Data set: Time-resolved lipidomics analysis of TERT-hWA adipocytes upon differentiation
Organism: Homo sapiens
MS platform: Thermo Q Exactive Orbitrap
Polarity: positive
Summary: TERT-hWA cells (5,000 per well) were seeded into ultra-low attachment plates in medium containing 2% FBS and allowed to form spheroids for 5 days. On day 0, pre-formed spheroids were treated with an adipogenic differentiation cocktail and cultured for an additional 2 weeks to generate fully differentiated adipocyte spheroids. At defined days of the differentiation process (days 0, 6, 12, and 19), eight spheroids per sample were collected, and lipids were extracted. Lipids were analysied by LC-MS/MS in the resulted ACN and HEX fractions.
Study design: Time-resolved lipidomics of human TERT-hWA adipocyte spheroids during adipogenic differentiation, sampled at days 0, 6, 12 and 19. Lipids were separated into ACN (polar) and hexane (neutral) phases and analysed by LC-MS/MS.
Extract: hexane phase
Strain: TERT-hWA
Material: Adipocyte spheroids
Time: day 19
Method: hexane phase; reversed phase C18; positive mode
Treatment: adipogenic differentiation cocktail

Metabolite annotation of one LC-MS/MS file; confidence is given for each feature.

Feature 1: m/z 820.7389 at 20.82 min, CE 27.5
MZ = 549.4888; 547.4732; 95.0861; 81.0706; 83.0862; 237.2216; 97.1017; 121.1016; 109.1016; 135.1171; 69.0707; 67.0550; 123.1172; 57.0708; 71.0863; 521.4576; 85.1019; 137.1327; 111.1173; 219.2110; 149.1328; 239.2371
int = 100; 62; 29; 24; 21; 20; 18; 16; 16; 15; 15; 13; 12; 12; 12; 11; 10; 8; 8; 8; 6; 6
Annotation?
Lipid: TG 48:2 (C51H94O6, [M+NH4]+). Only the total of carbons and double bonds is known.
Peak assignments: 57.0708 = C4H9+ | 67.0550 = C5H7+ | 69.0707 = C5H9+ | 71.0863 = C5H11+ | 81.0706 = C6H9+ | 83.0862 = C6H11+ | 85.1019 = C6H13+ | 95.0861 = C7H11+ | 97.1017 = C7H13+ | 109.1016 = C8H13+ | 111.1173 = C8H15+ | 121.1016 = C9H13+ | 123.1172 = C9H15+ | 135.1171 = C10H15+ | 137.1327 = C10H17+ | 149.1328 = C11H17+ | 219.2110 = C16H27+ | 237.2216 = C16H29O+ | 239.2371 = C16H31O+ | 521.4576 = C33H61O4+ | 547.4732 = C35H63O4+ | 549.4888 = C35H65O4+

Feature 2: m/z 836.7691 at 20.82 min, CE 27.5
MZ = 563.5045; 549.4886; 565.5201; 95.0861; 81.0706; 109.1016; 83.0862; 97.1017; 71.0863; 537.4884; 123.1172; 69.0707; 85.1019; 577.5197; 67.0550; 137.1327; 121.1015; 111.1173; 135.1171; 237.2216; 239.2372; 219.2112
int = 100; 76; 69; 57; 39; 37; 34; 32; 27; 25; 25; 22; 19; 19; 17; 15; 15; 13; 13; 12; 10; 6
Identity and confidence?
Level 3: TG 49:1 | C52H98O6 | [M+NH4]+.
Peak assignments: 67.0550 = C5H7+ | 69.0707 = C5H9+ | 71.0863 = C5H11+ | 81.0706 = C6H9+ | 83.0862 = C6H11+ | 85.1019 = C6H13+ | 95.0861 = C7H11+ | 97.1017 = C7H13+ | 109.1016 = C8H13+ | 111.1173 = C8H15+ | 121.1015 = C9H13+ | 123.1172 = C9H15+ | 135.1171 = C10H15+ | 137.1327 = C10H17+ | 219.2112 = C16H27+ | 237.2216 = C16H29O+ | 239.2372 = C16H31O+ | 537.4884 = C34H65O4+ | 549.4886 = C35H65O4+ | 563.5045 = C36H67O4+ | 565.5201 = C36H69O4+ | 577.5197 = C37H69O4+

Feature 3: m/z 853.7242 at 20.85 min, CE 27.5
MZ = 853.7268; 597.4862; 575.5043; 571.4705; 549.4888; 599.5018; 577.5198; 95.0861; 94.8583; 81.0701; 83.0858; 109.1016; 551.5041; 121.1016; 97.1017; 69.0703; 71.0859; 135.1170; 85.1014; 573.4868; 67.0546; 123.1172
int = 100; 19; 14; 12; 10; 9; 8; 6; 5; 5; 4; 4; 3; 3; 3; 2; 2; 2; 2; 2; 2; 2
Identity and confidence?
Ion C53H98NaO6+, likely [M+Na]+ of C53H98O6; structure open.
Peak assignments: 67.0546 = C5H7+ | 69.0703 = C5H9+ | 71.0859 = C5H11+ | 81.0701 = C6H9+ | 83.0858 = C6H11+ | 85.1014 = C6H13+ | 95.0861 = C7H11+ | 97.1017 = C7H13+ | 109.1016 = C8H13+ | 121.1016 = C9H13+ | 123.1172 = C9H15+ | 135.1170 = C10H15+ | 571.4705 = C35H64NaO4+ | 573.4868 = C35H66NaO4+ | 597.4862 = C37H66NaO4+ | 599.5018 = C37H68NaO4+ | 853.7268 = precursor

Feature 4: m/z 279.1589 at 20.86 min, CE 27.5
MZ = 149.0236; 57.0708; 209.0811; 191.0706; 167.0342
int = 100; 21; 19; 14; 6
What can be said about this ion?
Ion C16H23O4+, likely [M+H]+ of C16H22O4; structure open. Class: Benzene and substituted derivatives.
Peak assignments: 57.0708 = C4H9+ | 149.0236 = C8H5O3+ | 167.0342 = C8H7O4+ | 191.0706 = C11H11O3+ | 209.0811 = C11H13O4+
Ranked candidates for C16H22O4 [M+H]+: 6% 2-O-pentan-2-yl 1-O-propyl benzene-1,2-dicarboxylate, CCCOC(=O)c1ccccc1C(=O)OC(C)CCC | 4% Dibutyl phthalate, CCCCOC(=O)c1ccccc1C(=O)OCCCC | 3% Diisobutyl phthalate, CC(C)COC(=O)c1ccccc1C(=O)OCC(C)C | 87% something else

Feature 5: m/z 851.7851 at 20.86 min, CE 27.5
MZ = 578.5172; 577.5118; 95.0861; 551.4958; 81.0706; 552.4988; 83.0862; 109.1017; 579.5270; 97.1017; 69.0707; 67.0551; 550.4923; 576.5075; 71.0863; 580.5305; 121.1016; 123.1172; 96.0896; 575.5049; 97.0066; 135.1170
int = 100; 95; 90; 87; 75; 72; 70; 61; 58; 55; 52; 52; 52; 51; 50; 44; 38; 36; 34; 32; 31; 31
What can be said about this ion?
The ion is C52H103N2O6+. Another ion of the same compound would help confirm this.
Peak assignments: 67.0551 = C5H7+ | 69.0707 = C5H9+ | 71.0863 = C5H11+ | 81.0706 = C6H9+ | 83.0862 = C6H11+ | 95.0861 = C7H11+ | 97.1017 = C7H13+ | 109.1017 = C8H13+ | 121.1016 = C9H13+ | 123.1172 = C9H15+ | 135.1170 = C10H15+ | 552.4988 = C34H66NO4+ | 578.5172 = C36H68NO4+ | 580.5305 = C36H70NO4+

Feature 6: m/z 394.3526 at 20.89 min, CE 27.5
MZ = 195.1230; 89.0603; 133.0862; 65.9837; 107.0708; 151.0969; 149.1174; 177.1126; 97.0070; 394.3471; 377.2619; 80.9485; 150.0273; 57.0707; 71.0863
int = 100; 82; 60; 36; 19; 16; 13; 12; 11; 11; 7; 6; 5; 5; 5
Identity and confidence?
Ion C21H48NO5+, likely [M+NH4]+ of C21H44O5; structure open. Class: Organooxygen compounds.
Peak assignments: 57.0707 = C4H9+ | 71.0863 = C5H11+ | 107.0708 = C4H11O3+ | 149.1174 = C7H17O3+ | 151.0969 = C6H15O4+ | 195.1230 = C8H19O5+
Ranked candidates for C21H44O5 [M+NH4]+: 13% 2-[2-[2-(2-tridecoxyethoxy)ethoxy]ethoxy]ethanol, CCCCCCCCCCCCCOCCOCCOCCOCCO | 6% 2-[2-[2-(2-tridecan-7-yloxyethoxy)ethoxy]ethoxy]ethanol, CCCCCCC(CCCCCC)OCCOCCOCCOCCO | 4% CCCCCCCCCCCC(C)OCCOCCOCCOCCO (in silico) | 77% something else

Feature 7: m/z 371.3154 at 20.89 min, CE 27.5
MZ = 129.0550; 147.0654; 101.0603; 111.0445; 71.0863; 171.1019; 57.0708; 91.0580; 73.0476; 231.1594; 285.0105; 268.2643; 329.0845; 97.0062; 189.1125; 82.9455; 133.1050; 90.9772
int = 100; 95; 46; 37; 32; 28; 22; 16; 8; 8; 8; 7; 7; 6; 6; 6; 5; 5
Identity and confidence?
Level 3: C22H42O4 | [M+H]+ | Di(2-ethylhexyl) adipate or isomer | CCCCC(CC)COC(=O)CCCCC(=O)OCC(CC)CCCC.
Peak assignments: 57.0708 = C4H9+ | 71.0863 = C5H11+ | 101.0603 = C5H9O2+ | 111.0445 = C6H7O2+ | 129.0550 = C6H9O3+ | 147.0654 = C6H11O4+

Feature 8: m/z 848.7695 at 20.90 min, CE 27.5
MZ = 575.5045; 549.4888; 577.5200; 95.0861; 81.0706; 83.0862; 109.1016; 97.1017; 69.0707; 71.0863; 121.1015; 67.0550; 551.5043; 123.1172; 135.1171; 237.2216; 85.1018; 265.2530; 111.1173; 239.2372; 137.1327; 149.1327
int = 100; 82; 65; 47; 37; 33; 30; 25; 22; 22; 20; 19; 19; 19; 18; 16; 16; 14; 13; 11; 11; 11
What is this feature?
Lipid: TG 50:2 (C53H98O6, [M+NH4]+). Sum composition; the individual chains are not resolved.
Peak assignments: 67.0550 = C5H7+ | 69.0707 = C5H9+ | 71.0863 = C5H11+ | 81.0706 = C6H9+ | 83.0862 = C6H11+ | 85.1018 = C6H13+ | 95.0861 = C7H11+ | 97.1017 = C7H13+ | 109.1016 = C8H13+ | 111.1173 = C8H15+ | 121.1015 = C9H13+ | 123.1172 = C9H15+ | 135.1171 = C10H15+ | 137.1327 = C10H17+ | 149.1327 = C11H17+ | 237.2216 = C16H29O+ | 239.2372 = C16H31O+ | 265.2530 = C18H33O+ | 549.4888 = C35H65O4+ | 551.5043 = C35H67O4+ | 575.5045 = C37H67O4+ | 577.5200 = C37H69O4+

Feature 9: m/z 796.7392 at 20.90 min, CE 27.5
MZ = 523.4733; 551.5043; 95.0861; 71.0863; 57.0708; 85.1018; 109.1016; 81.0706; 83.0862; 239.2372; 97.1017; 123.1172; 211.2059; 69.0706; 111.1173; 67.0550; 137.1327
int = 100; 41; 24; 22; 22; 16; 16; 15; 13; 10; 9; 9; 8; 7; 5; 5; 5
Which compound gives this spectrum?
Level 3: TG 46:0 | C49H94O6 | [M+NH4]+.
Peak assignments: 57.0708 = C4H9+ | 67.0550 = C5H7+ | 69.0706 = C5H9+ | 71.0863 = C5H11+ | 81.0706 = C6H9+ | 83.0862 = C6H11+ | 85.1018 = C6H13+ | 95.0861 = C7H11+ | 97.1017 = C7H13+ | 109.1016 = C8H13+ | 111.1173 = C8H15+ | 123.1172 = C9H15+ | 137.1327 = C10H17+ | 211.2059 = C14H27O+ | 239.2372 = C16H31O+ | 523.4733 = C33H63O4+ | 551.5043 = C35H67O4+

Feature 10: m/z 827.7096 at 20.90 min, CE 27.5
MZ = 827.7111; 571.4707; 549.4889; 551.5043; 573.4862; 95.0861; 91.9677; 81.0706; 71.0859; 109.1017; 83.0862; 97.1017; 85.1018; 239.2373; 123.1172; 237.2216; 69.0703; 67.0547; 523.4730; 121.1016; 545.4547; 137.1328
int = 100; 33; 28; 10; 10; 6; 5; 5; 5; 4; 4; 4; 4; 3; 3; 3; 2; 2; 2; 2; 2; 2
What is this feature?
Ion C51H96NaO6+, likely [M+Na]+ of C51H96O6; structure open.
Peak assignments: 67.0547 = C5H7+ | 69.0703 = C5H9+ | 71.0859 = C5H11+ | 81.0706 = C6H9+ | 83.0862 = C6H11+ | 85.1018 = C6H13+ | 95.0861 = C7H11+ | 97.1017 = C7H13+ | 109.1017 = C8H13+ | 121.1016 = C9H13+ | 123.1172 = C9H15+ | 137.1328 = C10H17+ | 237.2216 = C16H29O+ | 239.2373 = C16H31O+ | 545.4547 = C33H62NaO4+ | 571.4707 = C35H64NaO4+ | 573.4862 = C35H66NaO4+ | 827.7111 = precursor

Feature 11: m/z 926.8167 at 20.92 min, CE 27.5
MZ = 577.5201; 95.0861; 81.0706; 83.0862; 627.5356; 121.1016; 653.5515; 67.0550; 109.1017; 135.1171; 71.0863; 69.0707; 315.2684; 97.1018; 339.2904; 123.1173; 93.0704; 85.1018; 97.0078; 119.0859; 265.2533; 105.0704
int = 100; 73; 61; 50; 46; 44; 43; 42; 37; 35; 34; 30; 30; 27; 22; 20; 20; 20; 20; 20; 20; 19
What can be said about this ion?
[M+NH4]+ of TG 56:5, C59H104O6 (rule-based lipid annotation). Sum composition; the individual chains are not resolved.
Peak assignments: 67.0550 = C5H7+ | 69.0707 = C5H9+ | 71.0863 = C5H11+ | 81.0706 = C6H9+ | 83.0862 = C6H11+ | 85.1018 = C6H13+ | 93.0704 = C7H9+ | 95.0861 = C7H11+ | 97.1018 = C7H13+ | 105.0704 = C8H9+ | 109.1017 = C8H13+ | 119.0859 = C9H11+ | 121.1016 = C9H13+ | 123.1173 = C9H15+ | 135.1171 = C10H15+ | 265.2533 = C18H33O+ | 315.2684 = C22H35O+ | 339.2904 = C21H39O3+ | 577.5201 = C37H69O4+ | 627.5356 = C41H71O4+ | 653.5515 = C43H73O4+

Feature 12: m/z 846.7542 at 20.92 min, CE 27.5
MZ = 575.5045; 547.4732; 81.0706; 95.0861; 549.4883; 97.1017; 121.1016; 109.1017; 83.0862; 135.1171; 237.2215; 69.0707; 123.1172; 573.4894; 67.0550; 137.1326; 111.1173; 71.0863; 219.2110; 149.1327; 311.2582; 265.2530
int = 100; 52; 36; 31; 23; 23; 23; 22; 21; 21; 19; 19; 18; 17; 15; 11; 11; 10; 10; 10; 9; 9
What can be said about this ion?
Lipid: TG 50:3 (C53H96O6, [M+NH4]+).
Peak assignments: 67.0550 = C5H7+ | 69.0707 = C5H9+ | 71.0863 = C5H11+ | 81.0706 = C6H9+ | 83.0862 = C6H11+ | 95.0861 = C7H11+ | 97.1017 = C7H13+ | 109.1017 = C8H13+ | 111.1173 = C8H15+ | 121.1016 = C9H13+ | 123.1172 = C9H15+ | 135.1171 = C10H15+ | 137.1326 = C10H17+ | 149.1327 = C11H17+ | 219.2110 = C16H27+ | 237.2215 = C16H29O+ | 265.2530 = C18H33O+ | 311.2582 = C19H35O3+ | 547.4732 = C35H63O4+ | 549.4883 = C35H65O4+ | 573.4894 = C37H65O4+ | 575.5045 = C37H67O4+

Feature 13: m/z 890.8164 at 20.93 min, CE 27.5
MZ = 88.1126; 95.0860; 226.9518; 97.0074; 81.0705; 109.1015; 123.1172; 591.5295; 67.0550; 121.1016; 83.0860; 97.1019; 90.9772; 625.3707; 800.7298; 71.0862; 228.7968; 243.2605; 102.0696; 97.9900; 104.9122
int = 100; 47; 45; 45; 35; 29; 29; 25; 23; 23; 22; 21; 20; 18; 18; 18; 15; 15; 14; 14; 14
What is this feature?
The ion is C56H108NO6+.
Peak assignments: 67.0550 = C5H7+ | 71.0862 = C5H11+ | 81.0705 = C6H9+ | 83.0860 = C6H11+ | 95.0860 = C7H11+ | 97.1019 = C7H13+ | 109.1015 = C8H13+ | 121.1016 = C9H13+ | 123.1172 = C9H15+ | 800.7298 = C52H96O5+•

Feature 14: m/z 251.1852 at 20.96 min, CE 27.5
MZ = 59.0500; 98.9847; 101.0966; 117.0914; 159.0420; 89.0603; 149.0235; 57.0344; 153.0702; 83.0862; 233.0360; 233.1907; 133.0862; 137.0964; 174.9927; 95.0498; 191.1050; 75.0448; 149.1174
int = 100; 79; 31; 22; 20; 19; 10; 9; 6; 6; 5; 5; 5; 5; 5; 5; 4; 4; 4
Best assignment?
Ion C12H27O5+, likely [M+H]+ of C12H26O5; structure open.
Peak assignments: 57.0344 = C3H5O+ | 59.0500 = C3H7O+ | 75.0448 = C3H7O2+ | 83.0862 = C6H11+ | 89.0603 = C4H9O2+ | 95.0498 = C6H7O+ | 101.0966 = C6H13O+ | 117.0914 = C6H13O2+ | 133.0862 = C6H13O3+ | 137.0964 = C9H13O+ | 149.1174 = C7H17O3+
Ranked candidates for C12H26O5 [M+H]+: 31% Tetrapropylene glycol, CC(O)COC(C)COC(C)COC(C)CO | 6% 1-[2-[2-(2-hydroxypropoxy)propoxy]propoxy]propan-2-ol, CC(O)COCC(C)OCC(C)OCC(C)O | 5% 3-[3-[3-(3-hydroxypropoxy)propoxy]propoxy]propan-1-ol, OCCCOCCCOCCCOCCCO | 3% CC(O)COC(C)COCC(C)OCC(C)O | 55% something else

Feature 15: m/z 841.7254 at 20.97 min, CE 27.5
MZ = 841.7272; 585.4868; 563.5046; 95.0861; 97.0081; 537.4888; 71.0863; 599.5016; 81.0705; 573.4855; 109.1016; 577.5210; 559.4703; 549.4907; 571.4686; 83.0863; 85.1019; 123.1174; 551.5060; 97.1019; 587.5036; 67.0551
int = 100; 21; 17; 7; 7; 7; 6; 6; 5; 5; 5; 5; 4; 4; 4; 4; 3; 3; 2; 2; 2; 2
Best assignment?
Ion C52H98NaO6+, likely [M+Na]+ of C52H98O6; structure open.
Peak assignments: 67.0551 = C5H7+ | 71.0863 = C5H11+ | 81.0705 = C6H9+ | 83.0863 = C6H11+ | 85.1019 = C6H13+ | 95.0861 = C7H11+ | 97.1019 = C7H13+ | 109.1016 = C8H13+ | 123.1174 = C9H15+ | 549.4907 = C35H65O4+ | 551.5060 = C35H67O4+ | 559.4703 = C34H64NaO4+ | 573.4855 = C35H66NaO4+ | 585.4868 = C36H66NaO4+ | 599.5016 = C37H68NaO4+ | 841.7272 = precursor

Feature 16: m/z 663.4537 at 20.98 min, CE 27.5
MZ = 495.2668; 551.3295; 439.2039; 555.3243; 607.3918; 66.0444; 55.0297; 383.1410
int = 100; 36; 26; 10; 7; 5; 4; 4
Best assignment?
Tris(2,4-di-tert-butylphenyl)phosphate, C42H63O4P, [M+H]+, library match (level 2). SMILES CC(C)(C)c1ccc(OP(=O)(Oc2ccc(C(C)(C)C)cc2C(C)(C)C)Oc2ccc(C(C)(C)C)cc2C(C)(C)C)c(C(C)(C)C)c1.
Peak assignments: 383.1410 = C22H24O4P+ | 439.2039 = C26H32O4P+ | 495.2668 = C30H40O4P+ | 551.3295 = C34H48O4P+ | 607.3918 = C38H56O4P+

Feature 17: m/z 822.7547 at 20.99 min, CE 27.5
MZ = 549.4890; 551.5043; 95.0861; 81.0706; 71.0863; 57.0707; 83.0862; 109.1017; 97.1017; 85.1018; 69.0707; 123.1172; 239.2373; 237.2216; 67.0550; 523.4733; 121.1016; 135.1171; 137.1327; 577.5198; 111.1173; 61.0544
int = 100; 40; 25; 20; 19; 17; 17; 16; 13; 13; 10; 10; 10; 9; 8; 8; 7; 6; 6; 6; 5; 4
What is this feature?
[M+NH4]+ of TG 48:1, C51H96O6 (rule-based lipid annotation). Only the total of carbons and double bonds is known.
Peak assignments: 57.0707 = C4H9+ | 67.0550 = C5H7+ | 69.0707 = C5H9+ | 71.0863 = C5H11+ | 81.0706 = C6H9+ | 83.0862 = C6H11+ | 85.1018 = C6H13+ | 95.0861 = C7H11+ | 97.1017 = C7H13+ | 109.1017 = C8H13+ | 111.1173 = C8H15+ | 121.1016 = C9H13+ | 123.1172 = C9H15+ | 135.1171 = C10H15+ | 137.1327 = C10H17+ | 237.2216 = C16H29O+ | 239.2373 = C16H31O+ | 523.4733 = C33H63O4+ | 549.4890 = C35H65O4+ | 551.5043 = C35H67O4+ | 577.5198 = C37H69O4+

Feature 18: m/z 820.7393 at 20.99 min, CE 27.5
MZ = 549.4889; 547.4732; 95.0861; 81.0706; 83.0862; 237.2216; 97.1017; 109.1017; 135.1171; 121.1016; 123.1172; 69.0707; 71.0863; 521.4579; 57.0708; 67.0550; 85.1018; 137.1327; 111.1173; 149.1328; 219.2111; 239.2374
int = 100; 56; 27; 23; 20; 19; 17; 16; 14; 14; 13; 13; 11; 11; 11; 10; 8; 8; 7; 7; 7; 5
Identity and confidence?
Level 3: TG 48:2 | C51H94O6 | [M+NH4]+. Only the total of carbons and double bonds is known.
Peak assignments: 57.0708 = C4H9+ | 67.0550 = C5H7+ | 69.0707 = C5H9+ | 71.0863 = C5H11+ | 81.0706 = C6H9+ | 83.0862 = C6H11+ | 85.1018 = C6H13+ | 95.0861 = C7H11+ | 97.1017 = C7H13+ | 109.1017 = C8H13+ | 111.1173 = C8H15+ | 121.1016 = C9H13+ | 123.1172 = C9H15+ | 135.1171 = C10H15+ | 137.1327 = C10H17+ | 149.1328 = C11H17+ | 219.2111 = C16H27+ | 237.2216 = C16H29O+ | 239.2374 = C16H31O+ | 521.4579 = C33H61O4+ | 547.4732 = C35H63O4+ | 549.4889 = C35H65O4+

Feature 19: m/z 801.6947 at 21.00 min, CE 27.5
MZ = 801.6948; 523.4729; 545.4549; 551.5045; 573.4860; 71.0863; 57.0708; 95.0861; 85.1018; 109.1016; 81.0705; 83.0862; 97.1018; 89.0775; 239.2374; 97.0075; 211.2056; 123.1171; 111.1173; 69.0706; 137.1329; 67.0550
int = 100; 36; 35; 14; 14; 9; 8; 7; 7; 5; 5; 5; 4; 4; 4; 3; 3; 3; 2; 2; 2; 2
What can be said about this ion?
Tentative composition C49H94NaO6+.
Peak assignments: 57.0708 = C4H9+ | 67.0550 = C5H7+ | 69.0706 = C5H9+ | 71.0863 = C5H11+ | 81.0705 = C6H9+ | 83.0862 = C6H11+ | 85.1018 = C6H13+ | 95.0861 = C7H11+ | 97.1018 = C7H13+ | 109.1016 = C8H13+ | 111.1173 = C8H15+ | 123.1171 = C9H15+ | 137.1329 = C10H17+ | 211.2056 = C14H27O+ | 239.2374 = C16H31O+ | 545.4549 = C33H62NaO4+ | 573.4860 = C35H66NaO4+ | 801.6948 = precursor

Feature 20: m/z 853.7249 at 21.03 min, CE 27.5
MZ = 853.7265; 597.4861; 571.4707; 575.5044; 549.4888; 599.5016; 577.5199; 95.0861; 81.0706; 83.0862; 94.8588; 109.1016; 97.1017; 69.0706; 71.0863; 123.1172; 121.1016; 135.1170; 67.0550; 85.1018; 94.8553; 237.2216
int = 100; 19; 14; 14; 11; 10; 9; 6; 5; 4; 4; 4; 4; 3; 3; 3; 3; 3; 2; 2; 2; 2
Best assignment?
Ion C53H98NaO6+, likely [M+Na]+ of C53H98O6; structure open.
Peak assignments: 67.0550 = C5H7+ | 69.0706 = C5H9+ | 71.0863 = C5H11+ | 81.0706 = C6H9+ | 83.0862 = C6H11+ | 85.1018 = C6H13+ | 95.0861 = C7H11+ | 97.1017 = C7H13+ | 109.1016 = C8H13+ | 121.1016 = C9H13+ | 123.1172 = C9H15+ | 135.1170 = C10H15+ | 237.2216 = C16H29O+ | 571.4707 = C35H64NaO4+ | 597.4861 = C37H66NaO4+ | 599.5016 = C37H68NaO4+ | 853.7265 = precursor

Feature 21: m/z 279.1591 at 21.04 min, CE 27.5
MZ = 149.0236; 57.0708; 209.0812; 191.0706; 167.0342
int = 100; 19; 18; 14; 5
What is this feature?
Ion C16H23O4+, likely [M+H]+ of C16H22O4; structure open.
Peak assignments: 57.0708 = C4H9+ | 149.0236 = C8H5O3+ | 167.0342 = C8H7O4+ | 191.0706 = C11H11O3+ | 209.0812 = C11H13O4+
Ranked candidates for C16H22O4 [M+H]+: 6% 2-O-pentan-2-yl 1-O-propyl benzene-1,2-dicarboxylate, CCCOC(=O)c1ccccc1C(=O)OC(C)CCC | 4% Dibutyl phthalate, CCCCOC(=O)c1ccccc1C(=O)OCCCC | 3% Diisobutyl phthalate, CC(C)COC(=O)c1ccccc1C(=O)OCC(C)C | 87% something else

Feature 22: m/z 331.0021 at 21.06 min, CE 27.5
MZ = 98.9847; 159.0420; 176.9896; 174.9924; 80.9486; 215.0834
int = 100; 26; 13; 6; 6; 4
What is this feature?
No annotation.

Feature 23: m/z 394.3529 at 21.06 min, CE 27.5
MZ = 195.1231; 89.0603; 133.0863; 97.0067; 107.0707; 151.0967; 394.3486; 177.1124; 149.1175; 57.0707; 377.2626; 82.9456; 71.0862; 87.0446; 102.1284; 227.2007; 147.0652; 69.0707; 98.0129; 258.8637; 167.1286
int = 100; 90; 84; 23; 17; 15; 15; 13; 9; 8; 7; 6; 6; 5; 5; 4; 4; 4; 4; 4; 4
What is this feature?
Ion C21H48NO5+, likely [M+NH4]+ of C21H44O5; structure open. Class: Organooxygen compounds.
Peak assignments: 57.0707 = C4H9+ | 69.0707 = C5H9+ | 71.0862 = C5H11+ | 87.0446 = C4H7O2+ | 107.0707 = C4H11O3+ | 147.0652 = C6H11O4+ | 149.1175 = C7H17O3+ | 151.0967 = C6H15O4+ | 195.1231 = C8H19O5+
Ranked candidates for C21H44O5 [M+NH4]+: 13% 2-[2-[2-(2-tridecoxyethoxy)ethoxy]ethoxy]ethanol, CCCCCCCCCCCCCOCCOCCOCCOCCO | 6% 2-[2-[2-(2-tridecan-7-yloxyethoxy)ethoxy]ethoxy]ethanol, CCCCCCC(CCCCCC)OCCOCCOCCOCCO | 4% CCCCCCCCCCCC(C)OCCOCCOCCOCCO (in silico) | 77% something else

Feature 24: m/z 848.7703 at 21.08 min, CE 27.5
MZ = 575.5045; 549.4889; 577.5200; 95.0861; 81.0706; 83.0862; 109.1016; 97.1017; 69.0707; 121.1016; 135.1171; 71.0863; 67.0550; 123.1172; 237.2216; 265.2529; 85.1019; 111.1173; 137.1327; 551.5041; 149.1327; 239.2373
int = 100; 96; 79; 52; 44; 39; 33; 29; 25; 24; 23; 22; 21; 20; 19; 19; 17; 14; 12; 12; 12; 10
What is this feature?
Level 3: TG 50:2 | C53H98O6 | [M+NH4]+. Only the total of carbons and double bonds is known.
Peak assignments: 67.0550 = C5H7+ | 69.0707 = C5H9+ | 71.0863 = C5H11+ | 81.0706 = C6H9+ | 83.0862 = C6H11+ | 85.1019 = C6H13+ | 95.0861 = C7H11+ | 97.1017 = C7H13+ | 109.1016 = C8H13+ | 111.1173 = C8H15+ | 121.1016 = C9H13+ | 123.1172 = C9H15+ | 135.1171 = C10H15+ | 137.1327 = C10H17+ | 149.1327 = C11H17+ | 237.2216 = C16H29O+ | 239.2373 = C16H31O+ | 265.2529 = C18H33O+ | 549.4889 = C35H65O4+ | 551.5041 = C35H67O4+ | 575.5045 = C37H67O4+ | 577.5200 = C37H69O4+

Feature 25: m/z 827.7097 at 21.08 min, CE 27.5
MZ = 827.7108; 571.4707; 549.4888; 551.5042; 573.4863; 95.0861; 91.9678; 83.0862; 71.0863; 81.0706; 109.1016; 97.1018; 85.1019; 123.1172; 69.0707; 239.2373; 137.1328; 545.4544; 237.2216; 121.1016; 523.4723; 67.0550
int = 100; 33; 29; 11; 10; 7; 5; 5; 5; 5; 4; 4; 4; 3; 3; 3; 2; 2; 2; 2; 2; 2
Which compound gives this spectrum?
Ion C51H96NaO6+, likely [M+Na]+ of C51H96O6; structure open. Class: Glycerolipids.
Peak assignments: 67.0550 = C5H7+ | 69.0707 = C5H9+ | 71.0863 = C5H11+ | 81.0706 = C6H9+ | 83.0862 = C6H11+ | 85.1019 = C6H13+ | 95.0861 = C7H11+ | 97.1018 = C7H13+ | 109.1016 = C8H13+ | 121.1016 = C9H13+ | 123.1172 = C9H15+ | 137.1328 = C10H17+ | 237.2216 = C16H29O+ | 239.2373 = C16H31O+ | 545.4544 = C33H62NaO4+ | 571.4707 = C35H64NaO4+ | 573.4863 = C35H66NaO4+ | 827.7108 = precursor
